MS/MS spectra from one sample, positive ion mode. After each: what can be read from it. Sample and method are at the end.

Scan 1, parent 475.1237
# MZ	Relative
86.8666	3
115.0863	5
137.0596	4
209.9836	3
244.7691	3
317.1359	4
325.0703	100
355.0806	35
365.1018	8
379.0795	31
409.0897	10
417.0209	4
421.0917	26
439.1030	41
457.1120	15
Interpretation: C23H23O11+; most likely C23H22O11 as [M+H]+. No structure assigned. Estimated probability 0.97. It comes off at 4.1 min.
Assigned peaks: m/z 457.1120 C23H21O10+ loss of H2O; m/z 439.1030 C23H19O9+ loss of 2 H2O; m/z 421.0917 C23H17O8+ loss of 3 H2O; m/z 379.0795 C21H15O7+ loss of C2H8O4; m/z 365.1018 C21H17O6+ loss of C2H6O5; m/z 355.0806 C19H15O7+ loss of C4H8O4; m/z 325.0703 C18H13O6+ loss of C5H10O5; m/z 137.0596 C8H9O2+

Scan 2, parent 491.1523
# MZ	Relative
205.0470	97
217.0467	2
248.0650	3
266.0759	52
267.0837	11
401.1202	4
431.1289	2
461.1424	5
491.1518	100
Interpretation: C22H28NaO11+; most likely C22H28O11 as [M+Na]+. No structure assigned. Estimated probability 0.98. It comes off at 4.1 min.
Candidates for C22H28O11 [M+Na]+, with the chance of each: COc1cc(C(=O)C(CO)Oc2c(OC)cc(C(O)C(O)CO)cc2OC)cc(OC)c1O (in silico): 0.19; something else: 0.81
Assigned peaks: m/z 491.1518 precursor; m/z 461.1424 C21H26NaO10+ loss of CH2O; m/z 401.1202 C19H22NaO8+ loss of C3H6O3; m/z 267.0837 C11H16NaO6+; m/z 266.0759 C11H15NaO6+•; m/z 205.0470 C9H10NaO4+

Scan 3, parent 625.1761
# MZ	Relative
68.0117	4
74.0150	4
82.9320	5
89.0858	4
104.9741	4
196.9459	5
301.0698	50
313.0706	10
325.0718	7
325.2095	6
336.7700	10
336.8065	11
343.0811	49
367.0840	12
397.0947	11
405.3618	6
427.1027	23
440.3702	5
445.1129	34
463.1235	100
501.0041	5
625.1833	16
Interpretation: Composition C28H33O16+; not identified further. Estimated probability 1.00. It comes off at 4.0 min.
Assigned peaks: m/z 625.1833 precursor; m/z 463.1235 C22H23O11+ loss of C6H10O5; m/z 445.1129 C22H21O10+ loss of C6H12O6; m/z 427.1027 C22H19O9+ loss of C6H14O7; m/z 343.0811 C18H15O7+; m/z 325.0718 C18H13O6+; m/z 313.0706 C17H13O6+; m/z 301.0698 C16H13O6+

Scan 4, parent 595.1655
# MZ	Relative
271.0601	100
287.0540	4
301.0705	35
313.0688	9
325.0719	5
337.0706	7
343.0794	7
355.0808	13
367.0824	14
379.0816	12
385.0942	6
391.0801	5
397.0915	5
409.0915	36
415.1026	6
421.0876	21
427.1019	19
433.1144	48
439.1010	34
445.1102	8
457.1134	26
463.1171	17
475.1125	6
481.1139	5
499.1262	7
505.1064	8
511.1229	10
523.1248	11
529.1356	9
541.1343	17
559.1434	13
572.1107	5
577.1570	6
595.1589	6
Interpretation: Composition C27H31O15+; not identified further. Estimated probability 1.00. It comes off at 4.0 min.
Assigned peaks: m/z 595.1589 precursor; m/z 577.1570 C27H29O14+ loss of H2O; m/z 559.1434 C27H27O13+ loss of 2 H2O; m/z 541.1343 C27H25O12+ loss of 3 H2O; m/z 529.1356 C26H25O12+ loss of CH6O3; m/z 523.1248 C27H23O11+ loss of H8O4; m/z 511.1229 C26H23O11+ loss of CH8O4; m/z 481.1139 C25H21O10+ loss of C2H10O5; m/z 457.1134 C23H21O10+ loss of C4H10O5; m/z 433.1144 C21H21O10+ loss of C6H10O5; m/z 427.1019 C22H19O9+ loss of C5H12O6; m/z 415.1026 C21H19O9+ loss of C6H12O6; m/z 397.0915 C21H17O8+ loss of C6H14O7; m/z 367.0824 C20H15O7+; m/z 355.0808 C19H15O7+; m/z 337.0706 C19H13O6+; m/z 325.0719 C18H13O6+; m/z 301.0705 C16H13O6+; m/z 287.0540 C15H11O6+; m/z 271.0601 C15H11O5+

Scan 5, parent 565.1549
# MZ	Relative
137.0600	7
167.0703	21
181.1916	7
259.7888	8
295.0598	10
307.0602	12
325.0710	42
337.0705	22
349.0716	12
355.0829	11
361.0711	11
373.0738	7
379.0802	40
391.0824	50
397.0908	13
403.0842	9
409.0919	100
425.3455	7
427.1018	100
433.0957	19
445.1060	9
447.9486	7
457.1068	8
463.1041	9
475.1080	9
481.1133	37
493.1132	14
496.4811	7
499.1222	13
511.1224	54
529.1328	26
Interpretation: [M+H]+, C26H28O14, O=c1cc(-c2ccc(O)cc2)oc2c(C3OC(CO)C(O)C(O)C3O)c(O)c(C3OCC(O)C(O)C3O)c(O)c12, Isoschaftoside [level 2] The spectrum does not separate it from Schaftoside (O=c1cc(-c2ccc(O)cc2)oc2c(C3OCC(O)C(O)C3O)c(O)c(C3OC(CO)C(O)C(O)C3O)c(O)c12). It comes off at 4.1 min.
Assigned peaks: m/z 529.1328 C26H25O12+ loss of 2 H2O; m/z 511.1224 C26H23O11+ loss of 3 H2O; m/z 499.1222 C25H23O11+ loss of CH6O3; m/z 493.1132 C26H21O10+ loss of H8O4; m/z 481.1133 C25H21O10+ loss of CH8O4; m/z 475.1080 C19H23O14+ loss of C7H6; m/z 463.1041 C25H19O9+ loss of CH10O5; m/z 433.0957 C17H21O13+ loss of C9H8O; m/z 427.1018 C22H19O9+ loss of C4H10O5; m/z 355.0829 C19H15O7+; m/z 337.0705 C19H13O6+; m/z 325.0710 C18H13O6+; m/z 307.0602 C18H11O5+; m/z 295.0598 C17H11O5+

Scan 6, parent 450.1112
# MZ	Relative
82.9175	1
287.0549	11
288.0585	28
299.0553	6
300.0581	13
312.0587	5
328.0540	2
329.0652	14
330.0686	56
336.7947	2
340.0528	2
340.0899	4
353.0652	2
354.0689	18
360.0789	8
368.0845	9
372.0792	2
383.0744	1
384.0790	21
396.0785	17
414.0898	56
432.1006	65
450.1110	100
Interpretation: Formula only (level 4): ion C21H14F2N7O3+; adduct uncertain. It comes off at 4.0 min.
Assigned peaks: m/z 450.1110 precursor; m/z 432.1006 C21H12F2N7O2+ loss of H2O; m/z 414.0898 C21H10F2N7O+ loss of 2 H2O; m/z 368.0845 C19H12F2N3O3+ loss of C2H2N4; m/z 354.0689 C18H10F2N3O3+ loss of C3H4N4; m/z 340.0899 C18H12F2N3O2+ loss of C3H2N4O; m/z 312.0587 C16H8F2N3O2+ loss of C5H6N4O; m/z 288.0585 C14H8F2N3O2+ loss of C7H6N4O

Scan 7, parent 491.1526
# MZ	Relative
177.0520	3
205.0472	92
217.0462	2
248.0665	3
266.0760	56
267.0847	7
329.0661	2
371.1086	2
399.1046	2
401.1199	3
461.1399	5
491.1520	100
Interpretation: C22H28NaO11+; most likely C22H28O11 as [M+Na]+. No structure assigned. Estimated probability 0.98. It comes off at 4.1 min.
Candidates for C22H28O11 [M+Na]+, with the chance of each: COc1cc(C(=O)C(CO)Oc2c(OC)cc(C(O)C(O)CO)cc2OC)cc(OC)c1O (in silico): 0.19; something else: 0.81
Assigned peaks: m/z 491.1520 precursor; m/z 461.1399 C21H26NaO10+ loss of CH2O; m/z 267.0847 C11H16NaO6+; m/z 266.0760 C11H15NaO6+•; m/z 205.0472 C9H10NaO4+

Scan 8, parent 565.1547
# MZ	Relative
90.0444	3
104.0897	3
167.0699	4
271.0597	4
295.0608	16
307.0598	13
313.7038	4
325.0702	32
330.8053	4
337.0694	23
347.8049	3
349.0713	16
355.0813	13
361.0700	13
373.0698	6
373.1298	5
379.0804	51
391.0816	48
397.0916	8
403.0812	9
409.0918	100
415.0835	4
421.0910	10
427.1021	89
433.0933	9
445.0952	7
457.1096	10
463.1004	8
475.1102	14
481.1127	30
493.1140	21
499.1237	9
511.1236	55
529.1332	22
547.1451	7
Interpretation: Neutral formula C26H28O14 ([M+H]+); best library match Isoschaftoside, SMILES O=c1cc(-c2ccc(O)cc2)oc2c(C3OC(CO)C(O)C(O)C3O)c(O)c(C3OCC(O)C(O)C3O)c(O)c12. Ambiguous: Schaftoside (O=c1cc(-c2ccc(O)cc2)oc2c(C3OCC(O)C(O)C3O)c(O)c(C3OC(CO)C(O)C(O)C3O)c(O)c12) fits too. Class: Phenylpropanoids and polyketides > Flavonoids. It comes off at 4.0 min.
Assigned peaks: m/z 529.1332 C26H25O12+ loss of 2 H2O; m/z 511.1236 C26H23O11+ loss of 3 H2O; m/z 499.1237 C25H23O11+ loss of CH6O3; m/z 493.1140 C26H21O10+ loss of H8O4; m/z 481.1127 C25H21O10+ loss of CH8O4; m/z 475.1102 C19H23O14+ loss of C7H6; m/z 463.1004 C25H19O9+ loss of CH10O5; m/z 433.0933 C24H17O8+ loss of C2H12O6; m/z 427.1021 C22H19O9+ loss of C4H10O5; m/z 421.0910 C23H17O8+ loss of C3H12O6; m/z 403.0812 C23H15O7+ loss of C3H14O7; m/z 355.0813 C19H15O7+; m/z 337.0694 C19H13O6+; m/z 325.0702 C18H13O6+; m/z 307.0598 C18H11O5+; m/z 295.0608 C17H11O5+

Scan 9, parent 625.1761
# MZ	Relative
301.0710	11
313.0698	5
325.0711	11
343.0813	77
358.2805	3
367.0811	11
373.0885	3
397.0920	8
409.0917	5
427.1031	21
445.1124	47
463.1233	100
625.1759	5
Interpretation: Composition C28H33O16+; not identified further. Estimated probability 1.00. It comes off at 4.0 min.
Assigned peaks: m/z 625.1759 precursor; m/z 463.1233 C22H23O11+ loss of C6H10O5; m/z 445.1124 C22H21O10+ loss of C6H12O6; m/z 427.1031 C22H19O9+ loss of C6H14O7; m/z 397.0920 C21H17O8+; m/z 367.0811 C20H15O7+; m/z 343.0813 C18H15O7+; m/z 325.0711 C18H13O6+; m/z 313.0698 C17H13O6+; m/z 301.0710 C16H13O6+

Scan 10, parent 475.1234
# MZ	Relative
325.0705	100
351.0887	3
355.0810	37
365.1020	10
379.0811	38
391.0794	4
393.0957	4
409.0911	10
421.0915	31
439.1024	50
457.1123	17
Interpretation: Composition C23H23O11+; not identified further. Estimated probability 0.99. It comes off at 4.0 min.
Assigned peaks: m/z 457.1123 C23H21O10+ loss of H2O; m/z 439.1024 C23H19O9+ loss of 2 H2O; m/z 421.0915 C23H17O8+ loss of 3 H2O; m/z 409.0911 C22H17O8+ loss of CH6O3; m/z 393.0957 C22H17O7+ loss of CH6O4; m/z 379.0811 C21H15O7+ loss of C2H8O4; m/z 365.1020 C21H17O6+ loss of C2H6O5; m/z 355.0810 C19H15O7+ loss of C4H8O4; m/z 325.0705 C18H13O6+ loss of C5H10O5

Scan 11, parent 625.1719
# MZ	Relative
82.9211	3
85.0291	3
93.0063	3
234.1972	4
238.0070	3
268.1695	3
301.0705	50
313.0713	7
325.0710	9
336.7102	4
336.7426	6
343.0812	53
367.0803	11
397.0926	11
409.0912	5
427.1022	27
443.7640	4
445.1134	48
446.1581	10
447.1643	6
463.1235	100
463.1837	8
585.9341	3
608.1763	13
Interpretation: Composition C28H33O16+; not identified further. Estimated probability 0.94. It comes off at 4.1 min.
Assigned peaks: m/z 608.1763 C28H32O15+•; m/z 463.1235 C22H23O11+ loss of C6H10O5; m/z 447.1643 C23H27O9+ loss of C5H6O7; m/z 445.1134 C22H21O10+ loss of C6H12O6; m/z 427.1022 C22H19O9+ loss of C6H14O7; m/z 397.0926 C21H17O8+; m/z 367.0803 C20H15O7+; m/z 343.0812 C18H15O7+; m/z 325.0710 C18H13O6+; m/z 313.0713 C17H13O6+; m/z 301.0705 C16H13O6+

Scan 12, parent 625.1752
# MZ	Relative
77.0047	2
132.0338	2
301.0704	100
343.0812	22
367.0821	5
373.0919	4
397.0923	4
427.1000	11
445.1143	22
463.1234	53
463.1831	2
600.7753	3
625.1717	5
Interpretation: Composition C28H33O16+; not identified further. Estimated probability 0.94. It comes off at 4.0 min.
Assigned peaks: m/z 625.1717 precursor; m/z 463.1234 C22H23O11+ loss of C6H10O5; m/z 445.1143 C22H21O10+ loss of C6H12O6; m/z 397.0923 C21H17O8+; m/z 367.0821 C20H15O7+; m/z 343.0812 C18H15O7+; m/z 301.0704 C16H13O6+

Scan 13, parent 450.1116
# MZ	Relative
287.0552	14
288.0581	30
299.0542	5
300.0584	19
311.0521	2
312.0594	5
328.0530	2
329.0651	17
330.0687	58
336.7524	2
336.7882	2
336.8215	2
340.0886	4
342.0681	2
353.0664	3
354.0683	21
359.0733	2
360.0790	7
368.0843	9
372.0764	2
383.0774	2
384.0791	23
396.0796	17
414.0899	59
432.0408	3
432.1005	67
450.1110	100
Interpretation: The ion is best explained as C21H14F2N7O3+. It comes off at 4.0 min.
Assigned peaks: m/z 450.1110 precursor; m/z 432.1005 C21H12F2N7O2+ loss of H2O; m/z 414.0899 C21H10F2N7O+ loss of 2 H2O; m/z 368.0843 C19H12F2N3O3+ loss of C2H2N4; m/z 354.0683 C18H10F2N3O3+ loss of C3H4N4; m/z 340.0886 C18H12F2N3O2+ loss of C3H2N4O; m/z 300.0584 C15H8F2N3O2+ loss of C6H6N4O

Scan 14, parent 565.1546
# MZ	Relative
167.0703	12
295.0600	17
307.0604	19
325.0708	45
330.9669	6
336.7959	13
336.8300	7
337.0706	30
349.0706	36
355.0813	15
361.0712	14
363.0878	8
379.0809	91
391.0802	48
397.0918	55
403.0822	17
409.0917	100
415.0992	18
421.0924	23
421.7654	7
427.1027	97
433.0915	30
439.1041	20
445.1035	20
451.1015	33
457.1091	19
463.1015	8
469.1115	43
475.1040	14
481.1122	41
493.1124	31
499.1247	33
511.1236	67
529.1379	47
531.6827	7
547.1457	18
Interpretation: Level 2: Isoschaftoside | C26H28O14 | [M+H]+ | O=c1cc(-c2ccc(O)cc2)oc2c(C3OC(CO)C(O)C(O)C3O)c(O)c(C3OCC(O)C(O)C3O)c(O)c12 The spectrum does not separate it from Schaftoside (O=c1cc(-c2ccc(O)cc2)oc2c(C3OCC(O)C(O)C3O)c(O)c(C3OC(CO)C(O)C(O)C3O)c(O)c12). It comes off at 4.0 min.
Assigned peaks: m/z 511.1236 C26H23O11+ loss of 3 H2O; m/z 499.1247 C25H23O11+ loss of CH6O3; m/z 493.1124 C26H21O10+ loss of H8O4; m/z 481.1122 C25H21O10+ loss of CH8O4; m/z 475.1040 C26H19O9+ loss of H10O5; m/z 469.1115 C24H21O10+ loss of C2H8O4; m/z 463.1015 C25H19O9+ loss of CH10O5; m/z 451.1015 C24H19O9+ loss of C2H10O5; m/z 439.1041 C23H19O9+ loss of C3H10O5; m/z 433.0915 C24H17O8+ loss of C2H12O6; m/z 427.1027 C22H19O9+ loss of C4H10O5; m/z 421.0924 C23H17O8+ loss of C3H12O6; m/z 403.0822 C23H15O7+ loss of C3H14O7; m/z 397.0918 C21H17O8+ loss of C5H12O6; m/z 355.0813 C19H15O7+; m/z 337.0706 C19H13O6+; m/z 325.0708 C18H13O6+; m/z 307.0604 C18H11O5+; m/z 295.0600 C17H11O5+

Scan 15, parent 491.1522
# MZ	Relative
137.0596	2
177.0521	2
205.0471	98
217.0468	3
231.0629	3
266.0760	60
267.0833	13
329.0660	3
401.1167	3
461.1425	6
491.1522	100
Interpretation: C22H28NaO11+; most likely C22H28O11 as [M+Na]+. No structure assigned. Estimated probability 0.98. It comes off at 4.1 min.
Candidates for C22H28O11 [M+Na]+, with the chance of each: COc1cc(C(=O)C(CO)Oc2c(OC)cc(C(O)C(O)CO)cc2OC)cc(OC)c1O (in silico): 0.19; something else: 0.81
Assigned peaks: m/z 491.1522 precursor; m/z 461.1425 C21H26NaO10+ loss of CH2O; m/z 267.0833 C11H16NaO6+; m/z 266.0760 C11H15NaO6+•; m/z 205.0471 C9H10NaO4+

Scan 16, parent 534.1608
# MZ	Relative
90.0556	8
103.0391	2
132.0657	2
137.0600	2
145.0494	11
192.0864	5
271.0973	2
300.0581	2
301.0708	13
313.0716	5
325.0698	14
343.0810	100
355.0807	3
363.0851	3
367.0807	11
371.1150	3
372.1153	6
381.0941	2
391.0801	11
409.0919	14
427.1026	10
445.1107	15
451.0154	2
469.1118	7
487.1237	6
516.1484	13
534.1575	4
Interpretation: Composition C25H28NO12+; not identified further. Class: Flavonoids. Estimated probability 0.98. It comes off at 4.0 min.
Assigned peaks: m/z 534.1575 precursor; m/z 516.1484 C25H26NO11+ loss of H2O; m/z 487.1237 C24H23O11+ loss of CH5NO; m/z 469.1118 C24H21O10+ loss of CH7NO2; m/z 427.1026 C22H19O9+ loss of C3H9NO3; m/z 409.0919 C22H17O8+ loss of C3H11NO4; m/z 391.0801 C22H15O7+ loss of C3H13NO5; m/z 367.0807 C20H15O7+ loss of C5H13NO5; m/z 343.0810 C18H15O7+ loss of C7H13NO5; m/z 325.0698 C18H13O6+; m/z 313.0716 C17H13O6+; m/z 301.0708 C16H13O6+; m/z 192.0864 C7H14NO5+; m/z 145.0494 C6H9O4+; m/z 90.0556 C3H8NO2+

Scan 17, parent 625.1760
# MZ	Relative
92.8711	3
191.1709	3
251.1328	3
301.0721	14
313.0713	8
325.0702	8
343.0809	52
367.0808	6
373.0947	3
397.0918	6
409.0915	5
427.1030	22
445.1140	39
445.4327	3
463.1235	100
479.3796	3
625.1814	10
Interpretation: Composition C28H33O16+; not identified further. Estimated probability 1.00. It comes off at 4.0 min.
Assigned peaks: m/z 625.1814 precursor; m/z 463.1235 C22H23O11+ loss of C6H10O5; m/z 445.1140 C22H21O10+ loss of C6H12O6; m/z 427.1030 C22H19O9+ loss of C6H14O7; m/z 397.0918 C21H17O8+; m/z 367.0808 C20H15O7+; m/z 343.0809 C18H15O7+; m/z 325.0702 C18H13O6+; m/z 313.0713 C17H13O6+; m/z 301.0721 C16H13O6+

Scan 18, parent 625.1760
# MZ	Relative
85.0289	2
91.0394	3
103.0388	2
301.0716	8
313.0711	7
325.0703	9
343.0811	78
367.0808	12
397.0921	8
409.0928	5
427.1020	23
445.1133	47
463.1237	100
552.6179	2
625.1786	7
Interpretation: Composition C28H33O16+; not identified further. Estimated probability 1.00. It comes off at 4.0 min.
Assigned peaks: m/z 625.1786 precursor; m/z 463.1237 C22H23O11+ loss of C6H10O5; m/z 445.1133 C22H21O10+ loss of C6H12O6; m/z 427.1020 C22H19O9+ loss of C6H14O7; m/z 397.0921 C21H17O8+; m/z 367.0808 C20H15O7+; m/z 343.0811 C18H15O7+; m/z 325.0703 C18H13O6+; m/z 313.0711 C17H13O6+; m/z 301.0716 C16H13O6+

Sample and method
Source: Cytisus scoparius
MS platform: Orbitrap Fusion
Sample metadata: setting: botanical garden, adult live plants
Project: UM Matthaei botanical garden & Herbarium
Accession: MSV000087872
